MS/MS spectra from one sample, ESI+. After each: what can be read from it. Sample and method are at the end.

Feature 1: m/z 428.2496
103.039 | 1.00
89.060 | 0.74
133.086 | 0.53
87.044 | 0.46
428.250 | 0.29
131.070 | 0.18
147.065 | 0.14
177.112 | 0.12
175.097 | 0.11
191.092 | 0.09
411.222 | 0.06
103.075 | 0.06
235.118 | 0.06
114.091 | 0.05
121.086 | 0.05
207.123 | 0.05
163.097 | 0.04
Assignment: Best ion formula, uncertain: C18H38NO10+. (p = 0.89). tR 4.6 min.
Peak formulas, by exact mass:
  87.044: C4H7O2+
  89.060: C4H9O2+
  103.039: C4H7O3+
  103.075: C5H11O2+
  121.086: C5H13O3+
  131.070: C6H11O3+
  147.065: C6H11O4+
  163.097: C7H15O4+
  175.097: C8H15O4+
  177.112: C8H17O4+
  191.092: C8H15O5+
  207.123: C9H19O5+
  235.118: C10H19O6+
  411.222: C18H35O10+ loss of NH3
  428.250: C18H38NO10+ precursor

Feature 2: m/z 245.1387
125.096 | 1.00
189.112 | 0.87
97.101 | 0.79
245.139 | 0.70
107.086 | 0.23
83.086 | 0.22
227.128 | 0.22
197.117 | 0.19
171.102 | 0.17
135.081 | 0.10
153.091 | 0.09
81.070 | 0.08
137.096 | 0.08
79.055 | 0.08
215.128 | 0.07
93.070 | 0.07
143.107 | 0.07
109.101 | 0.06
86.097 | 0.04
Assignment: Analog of Diethyl 2-methyl-3-oxosuccinate (CCOC(=O)C(=O)C(C)C(=O)OCC); mass difference +42.0470, +C3H6. Formula C12H20O5, [M+H]+. The formula is firmer than the structure. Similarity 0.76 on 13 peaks. tR 4.8 min.
Peak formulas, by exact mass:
  79.055: C6H7+
  81.070: C6H9+
  83.086: C6H11+
  93.070: C7H9+
  97.101: C7H13+
  107.086: C8H11+
  109.101: C8H13+
  125.096: C8H13O+
  135.081: C9H11O+
  153.091: C9H13O2+ loss of C3H8O3
  171.102: C9H15O3+ loss of C3H6O2
  189.112: C9H17O4+ loss of C3H4O
  245.139: C12H21O5+ precursor

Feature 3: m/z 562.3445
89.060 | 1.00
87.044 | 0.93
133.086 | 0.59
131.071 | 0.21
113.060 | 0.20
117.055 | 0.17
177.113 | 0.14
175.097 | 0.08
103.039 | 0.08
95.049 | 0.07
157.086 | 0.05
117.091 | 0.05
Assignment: Likely formula C24H48O13 ([M+NH4]+, ion C24H52NO13+). (p = 0.91). tR 4.9 min.
Peak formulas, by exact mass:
  87.044: C4H7O2+
  89.060: C4H9O2+
  95.049: C6H7O+
  103.039: C4H7O3+
  113.060: C6H9O2+
  117.055: C5H9O3+
  117.091: C6H13O2+
  131.071: C6H11O3+
  157.086: C8H13O3+
  175.097: C8H15O4+
  177.113: C8H17O4+
Structure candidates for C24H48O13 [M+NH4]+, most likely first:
  COC(=O)CCOCCOCCOCCOCCOCCOCCOCCOCCOCCOCCO, p=40%
  O=C(O)CCCOCCOCCOCCOCCOCCOCCOCCOCCOCCOCCO (in silico), p=4%
  none of these, p=56%

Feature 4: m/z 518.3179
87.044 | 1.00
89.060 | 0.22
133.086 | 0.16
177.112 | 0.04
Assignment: Likely formula C22H44O12 ([M+NH4]+, ion C22H48NO12+). (p = 1.00). tR 4.9 min.
Peak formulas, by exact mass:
  87.044: C4H7O2+
  89.060: C4H9O2+
  177.112: C8H17O4+
Structure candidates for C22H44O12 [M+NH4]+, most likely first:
  CC(=O)OCCOCCOCCOCCOCCOCCOCCOCCOCCOCCO (in silico), p=21%
  COC(=O)CCOCCOCCOCCOCCOCCOCCOCCOCCOCCO, p=3%
  none of these, p=76%

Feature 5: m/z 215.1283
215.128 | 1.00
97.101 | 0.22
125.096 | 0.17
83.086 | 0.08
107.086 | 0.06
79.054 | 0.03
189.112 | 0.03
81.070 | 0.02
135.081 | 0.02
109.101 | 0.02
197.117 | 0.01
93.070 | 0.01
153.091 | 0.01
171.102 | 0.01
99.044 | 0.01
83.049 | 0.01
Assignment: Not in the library, but it fragments like Azelaic acid (O=C(O)CCCCCCCC(=O)O) offset by +26.0157 = +C2H2. Formula C11H18O4, [M+H]+. Likely change: C2H2 more (two carbons and a double bond). The formula is firmer than the structure. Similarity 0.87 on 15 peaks. tR 5.5 min.
Peak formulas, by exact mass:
  79.054: C6H7+
  81.070: C6H9+
  83.049: C5H7O+
  83.086: C6H11+
  93.070: C7H9+
  97.101: C7H13+
  99.044: C5H7O2+
  107.086: C8H11+
  109.101: C8H13+
  125.096: C8H13O+ loss of C3H6O3
  135.081: C9H11O+ loss of C2H8O3
  153.091: C9H13O2+ loss of C2H6O2
  171.102: C9H15O3+ loss of C2H4O
  189.112: C9H17O4+ loss of C2H2
  197.117: C11H17O3+ loss of H2O
  215.128: C11H19O4+ precursor

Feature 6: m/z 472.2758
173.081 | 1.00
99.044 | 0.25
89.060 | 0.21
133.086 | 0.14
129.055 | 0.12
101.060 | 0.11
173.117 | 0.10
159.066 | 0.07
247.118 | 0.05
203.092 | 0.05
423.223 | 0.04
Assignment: Likely formula C20H38O11 ([M+NH4]+, ion C20H42NO11+). (p = 1.00). tR 5.5 min.
Peak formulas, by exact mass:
  89.060: C4H9O2+
  99.044: C5H7O2+
  101.060: C5H9O2+
  129.055: C6H9O3+
  159.066: C7H11O4+
  173.081: C8H13O4+
  173.117: C9H17O3+
  203.092: C9H15O5+
  247.118: C11H19O6+
  423.223: C19H35O10+ loss of CH7NO
Structure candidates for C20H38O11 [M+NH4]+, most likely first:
  COC(=O)CCCC(=O)OCCOCCOCCOCCOCCOCCOCCO (in silico), p=11%
  O=C(O)CCCCC(=O)OCCOCCOCCOCCOCCOCCOCCO, p=5%
  none of these, p=84%

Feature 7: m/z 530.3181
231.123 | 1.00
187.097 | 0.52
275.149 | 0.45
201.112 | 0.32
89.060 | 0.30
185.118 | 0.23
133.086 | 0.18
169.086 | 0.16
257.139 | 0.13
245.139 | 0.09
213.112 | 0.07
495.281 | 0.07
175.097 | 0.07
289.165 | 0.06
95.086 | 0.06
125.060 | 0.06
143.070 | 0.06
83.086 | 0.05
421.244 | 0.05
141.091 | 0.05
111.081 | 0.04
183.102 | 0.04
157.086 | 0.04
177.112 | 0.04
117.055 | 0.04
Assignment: Likely formula C23H44O12 ([M+NH4]+, ion C23H48NO12+). (p = 0.97). tR 5.5 min.
Peak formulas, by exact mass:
  83.086: C6H11+
  89.060: C4H9O2+
  95.086: C7H11+
  111.081: C7H11O+
  117.055: C5H9O3+
  125.060: C7H9O2+
  141.091: C8H13O2+
  143.070: C7H11O3+
  157.086: C8H13O3+
  169.086: C9H13O3+
  175.097: C8H15O4+
  177.112: C8H17O4+
  183.102: C10H15O3+
  185.118: C10H17O3+
  187.097: C9H15O4+
  201.112: C10H17O4+
  213.112: C11H17O4+
  231.123: C11H19O5+
  245.139: C12H21O5+
  257.139: C13H21O5+
  275.149: C13H23O6+
  289.165: C14H25O6+
  421.244: C20H37O9+
  495.281: C23H43O11+ loss of H2O + NH3

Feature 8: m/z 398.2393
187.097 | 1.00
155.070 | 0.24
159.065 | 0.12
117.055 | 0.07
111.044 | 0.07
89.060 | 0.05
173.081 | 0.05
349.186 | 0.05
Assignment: Likely formula C17H32O9 ([M+NH4]+, ion C17H36NO9+). (p = 0.92). tR 5.6 min.
Peak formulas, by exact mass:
  89.060: C4H9O2+
  111.044: C6H7O2+
  117.055: C5H9O3+
  155.070: C8H11O3+
  159.065: C7H11O4+
  173.081: C8H13O4+
  187.097: C9H15O4+
  349.186: C16H29O8+ loss of CH7NO

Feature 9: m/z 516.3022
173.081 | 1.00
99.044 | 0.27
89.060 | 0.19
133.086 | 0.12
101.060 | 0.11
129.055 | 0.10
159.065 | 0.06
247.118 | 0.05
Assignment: Likely formula C22H42O12 ([M+NH4]+, ion C22H46NO12+). (p = 1.00). tR 5.7 min.
Peak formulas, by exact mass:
  89.060: C4H9O2+
  99.044: C5H7O2+
  101.060: C5H9O2+
  129.055: C6H9O3+
  159.065: C7H11O4+
  173.081: C8H13O4+
  247.118: C11H19O6+
Structure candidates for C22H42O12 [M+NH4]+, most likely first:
  COC(=O)CCCC(=O)OCCOCCOCCOCCOCCOCCOCCOCCO (in silico), p=8%
  O=C(O)CCCCC(=O)OCCOCCOCCOCCOCCOCCOCCOCCO, p=5%
  O=C(CCCCC(=O)OCCOCCOCCOCCO)OCCOCCOCCOCCO, p=4%
  none of these, p=83%

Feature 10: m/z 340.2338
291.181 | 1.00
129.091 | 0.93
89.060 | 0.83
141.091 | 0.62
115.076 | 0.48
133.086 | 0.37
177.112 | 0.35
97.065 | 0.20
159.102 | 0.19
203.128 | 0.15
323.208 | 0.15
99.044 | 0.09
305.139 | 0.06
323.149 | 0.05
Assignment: Likely formula C15H30O7 ([M+NH4]+, ion C15H34NO7+). (p = 0.99). tR 5.7 min.
Peak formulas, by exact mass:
  89.060: C4H9O2+
  97.065: C6H9O+
  99.044: C5H7O2+
  115.076: C6H11O2+
  129.091: C7H13O2+
  141.091: C8H13O2+
  159.102: C8H15O3+
  177.112: C8H17O4+
  291.181: C14H27O6+ loss of CH7NO
  323.208: C15H31O7+ loss of NH3

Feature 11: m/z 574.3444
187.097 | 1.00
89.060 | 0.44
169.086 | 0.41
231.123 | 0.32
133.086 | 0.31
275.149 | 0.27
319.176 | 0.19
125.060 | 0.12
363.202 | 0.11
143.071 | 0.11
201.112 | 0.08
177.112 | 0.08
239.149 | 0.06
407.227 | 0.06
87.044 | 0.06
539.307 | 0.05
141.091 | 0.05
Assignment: Likely formula C25H48O13 ([M+NH4]+, ion C25H52NO13+). (p = 0.96). tR 5.8 min.
Peak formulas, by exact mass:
  87.044: C4H7O2+
  89.060: C4H9O2+
  125.060: C7H9O2+
  141.091: C8H13O2+
  143.071: C7H11O3+
  169.086: C9H13O3+
  177.112: C8H17O4+
  187.097: C9H15O4+
  201.112: C10H17O4+
  231.123: C11H19O5+
  239.149: C10H23O6+
  275.149: C13H23O6+
  539.307: C25H47O12+ loss of H2O + NH3
Structure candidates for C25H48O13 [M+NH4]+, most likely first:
  O=C(O)CCCCCC(=O)OCCOCCOCCOCCOCCOCCOCCOCCOCCO (in silico), p=19%
  none of these, p=81%

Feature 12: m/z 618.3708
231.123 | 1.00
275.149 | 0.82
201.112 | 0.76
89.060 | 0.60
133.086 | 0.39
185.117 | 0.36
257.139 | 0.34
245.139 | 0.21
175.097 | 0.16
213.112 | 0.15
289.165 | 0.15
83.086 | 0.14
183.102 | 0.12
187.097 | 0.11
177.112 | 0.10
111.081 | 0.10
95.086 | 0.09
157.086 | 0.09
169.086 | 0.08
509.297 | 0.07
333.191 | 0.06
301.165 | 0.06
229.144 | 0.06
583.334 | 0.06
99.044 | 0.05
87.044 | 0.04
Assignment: Likely formula C27H52O14 ([M+NH4]+, ion C27H56NO14+). (p = 0.98). tR 5.8 min.
Peak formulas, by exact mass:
  83.086: C6H11+
  87.044: C4H7O2+
  89.060: C4H9O2+
  95.086: C7H11+
  99.044: C5H7O2+
  111.081: C7H11O+
  157.086: C8H13O3+
  169.086: C9H13O3+
  175.097: C8H15O4+
  177.112: C8H17O4+
  183.102: C10H15O3+
  185.117: C10H17O3+
  187.097: C9H15O4+
  201.112: C10H17O4+
  213.112: C11H17O4+
  229.144: C12H21O4+
  231.123: C11H19O5+
  245.139: C12H21O5+
  257.139: C13H21O5+
  275.149: C13H23O6+
  289.165: C14H25O6+
  301.165: C15H25O6+
  333.191: C16H29O7+
  509.297: C24H45O11+
  583.334: C27H51O13+ loss of H2O + NH3

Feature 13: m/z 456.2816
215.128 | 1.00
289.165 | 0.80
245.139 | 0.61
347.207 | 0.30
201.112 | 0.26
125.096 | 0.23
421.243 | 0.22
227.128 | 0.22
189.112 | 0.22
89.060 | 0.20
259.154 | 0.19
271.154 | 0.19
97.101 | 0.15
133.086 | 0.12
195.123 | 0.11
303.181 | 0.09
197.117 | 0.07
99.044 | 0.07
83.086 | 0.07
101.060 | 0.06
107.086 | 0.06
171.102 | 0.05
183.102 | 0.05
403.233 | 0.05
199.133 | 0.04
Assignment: Likely formula C20H38O10 ([M+NH4]+, ion C20H42NO10+). (p = 0.90). tR 5.8 min.
Peak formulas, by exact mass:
  83.086: C6H11+
  89.060: C4H9O2+
  97.101: C7H13+
  99.044: C5H7O2+
  101.060: C5H9O2+
  107.086: C8H11+
  125.096: C8H13O+
  171.102: C9H15O3+
  183.102: C10H15O3+
  189.112: C9H17O4+
  195.123: C8H19O5+
  197.117: C11H17O3+
  199.133: C11H19O3+
  201.112: C10H17O4+
  215.128: C11H19O4+
  227.128: C12H19O4+
  245.139: C12H21O5+
  347.207: C17H31O7+
  403.233: C20H35O8+ loss of 2 H2O + NH3
  421.243: C20H37O9+ loss of H2O + NH3

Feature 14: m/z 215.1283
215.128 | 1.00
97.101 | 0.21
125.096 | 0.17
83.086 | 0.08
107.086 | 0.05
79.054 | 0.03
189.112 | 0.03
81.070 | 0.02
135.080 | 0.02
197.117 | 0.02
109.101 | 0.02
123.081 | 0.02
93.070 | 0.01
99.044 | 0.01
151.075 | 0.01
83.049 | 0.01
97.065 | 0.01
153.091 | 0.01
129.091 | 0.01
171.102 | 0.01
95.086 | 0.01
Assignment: Ion formula C11H19O4+; adduct and structure open. (p = 1.00). tR 5.8 min.
Peak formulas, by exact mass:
  79.054: C6H7+
  81.070: C6H9+
  83.049: C5H7O+
  83.086: C6H11+
  93.070: C7H9+
  95.086: C7H11+
  97.065: C6H9O+
  97.101: C7H13+
  99.044: C5H7O2+
  107.086: C8H11+
  109.101: C8H13+
  123.081: C8H11O+ loss of C3H8O3
  125.096: C8H13O+ loss of C3H6O3
  129.091: C7H13O2+ loss of C4H6O2
  135.080: C9H11O+ loss of C2H8O3
  151.075: C9H11O2+ loss of C2H8O2
  153.091: C9H13O2+ loss of C2H6O2
  171.102: C9H15O3+ loss of C2H4O
  189.112: C9H17O4+ loss of C2H2
  197.117: C11H17O3+ loss of H2O
  215.128: C11H19O4+ precursor

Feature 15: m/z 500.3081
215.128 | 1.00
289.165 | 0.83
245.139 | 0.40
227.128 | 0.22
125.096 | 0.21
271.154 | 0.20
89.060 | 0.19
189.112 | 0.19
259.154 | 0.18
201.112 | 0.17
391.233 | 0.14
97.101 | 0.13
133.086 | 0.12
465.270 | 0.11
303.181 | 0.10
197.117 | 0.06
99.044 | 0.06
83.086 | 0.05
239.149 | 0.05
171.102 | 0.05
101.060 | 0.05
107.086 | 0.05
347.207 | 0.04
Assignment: Likely formula C22H42O11 ([M+NH4]+, ion C22H46NO11+). (p = 0.97). tR 5.9 min.
Peak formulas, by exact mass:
  83.086: C6H11+
  89.060: C4H9O2+
  97.101: C7H13+
  99.044: C5H7O2+
  101.060: C5H9O2+
  107.086: C8H11+
  125.096: C8H13O+
  171.102: C9H15O3+
  189.112: C9H17O4+
  197.117: C11H17O3+
  201.112: C10H17O4+
  215.128: C11H19O4+
  227.128: C12H19O4+
  239.149: C10H23O6+
  245.139: C12H21O5+
  259.154: C13H23O5+
  271.154: C14H23O5+
  391.233: C19H35O8+
  465.270: C22H41O10+ loss of H2O + NH3

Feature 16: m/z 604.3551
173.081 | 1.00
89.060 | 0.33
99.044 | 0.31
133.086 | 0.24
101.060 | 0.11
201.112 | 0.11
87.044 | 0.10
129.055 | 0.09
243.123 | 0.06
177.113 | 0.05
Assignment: Likely formula C26H50O14 ([M+NH4]+, ion C26H54NO14+). (p = 0.99). tR 5.9 min.
Peak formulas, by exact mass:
  87.044: C4H7O2+
  89.060: C4H9O2+
  99.044: C5H7O2+
  101.060: C5H9O2+
  129.055: C6H9O3+
  173.081: C8H13O4+
  177.113: C8H17O4+
  201.112: C10H17O4+
  243.123: C12H19O5+
Structure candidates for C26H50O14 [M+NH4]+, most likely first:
  COC(=O)CCCC(=O)OCCOCCOCCOCCOCCOCCOCCOCCOCCOCCO (in silico), p=9%
  O=C(O)CCCCC(=O)OCCOCCOCCOCCOCCOCCOCCOCCOCCOCCO, p=7%
  none of these, p=84%

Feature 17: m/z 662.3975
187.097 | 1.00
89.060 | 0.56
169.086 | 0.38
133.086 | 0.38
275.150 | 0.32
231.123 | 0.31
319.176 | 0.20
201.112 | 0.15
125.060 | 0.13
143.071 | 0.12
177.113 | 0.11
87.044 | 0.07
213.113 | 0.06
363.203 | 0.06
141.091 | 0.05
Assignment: Likely formula C29H56O15 ([M+NH4]+, ion C29H60NO15+). (p = 0.92). tR 6.0 min.
Peak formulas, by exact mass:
  87.044: C4H7O2+
  89.060: C4H9O2+
  125.060: C7H9O2+
  141.091: C8H13O2+
  143.071: C7H11O3+
  169.086: C9H13O3+
  177.113: C8H17O4+
  187.097: C9H15O4+
  201.112: C10H17O4+
  213.113: C11H17O4+
  231.123: C11H19O5+
  275.150: C13H23O6+
  319.176: C15H27O7+
  363.203: C17H31O8+
Structure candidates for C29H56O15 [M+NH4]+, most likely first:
  O=C(O)CCCCCC(=O)OCCOCCOCCOCCOCCOCCOCCOCCOCCOCCOCCO (in silico), p=6%
  O=C(CCCCCC(=O)OCCOCCOCCOCCOCCOCCO)OCCOCCOCCOCCOCCO (in silico), p=4%
  none of these, p=90%

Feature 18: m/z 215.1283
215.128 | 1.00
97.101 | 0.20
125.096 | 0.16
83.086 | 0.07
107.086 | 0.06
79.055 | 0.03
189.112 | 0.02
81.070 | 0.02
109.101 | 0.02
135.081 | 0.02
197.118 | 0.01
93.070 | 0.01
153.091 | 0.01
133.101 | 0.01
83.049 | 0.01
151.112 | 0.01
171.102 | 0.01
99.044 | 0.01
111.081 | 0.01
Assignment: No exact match. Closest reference: Azelaic acid, O=C(O)CCCCCCCC(=O)O ([M+H]+ 189.1121), shifted by +26.0157 (+C2H2). So [M+H]+ of C11H18O4. Suggests C2H2 more (two carbons and a double bond). The scaffold is a hypothesis. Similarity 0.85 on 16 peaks. tR 6.0 min.
Peak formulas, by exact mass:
  79.055: C6H7+
  81.070: C6H9+
  83.049: C5H7O+
  83.086: C6H11+
  93.070: C7H9+
  97.101: C7H13+
  99.044: C5H7O2+
  107.086: C8H11+
  109.101: C8H13+
  111.081: C7H11O+
  125.096: C8H13O+ loss of C3H6O3
  135.081: C9H11O+ loss of C2H8O3
  151.112: C10H15O+ loss of CH2O2 + H2O
  153.091: C9H13O2+ loss of C2H6O2
  171.102: C9H15O3+ loss of C2H4O
  189.112: C9H17O4+ loss of C2H2
  197.118: C11H17O3+ loss of H2O
  215.128: C11H19O4+ precursor

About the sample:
Source given for the study: environmental samples
Mass spectrometer: Q Exactive
Material: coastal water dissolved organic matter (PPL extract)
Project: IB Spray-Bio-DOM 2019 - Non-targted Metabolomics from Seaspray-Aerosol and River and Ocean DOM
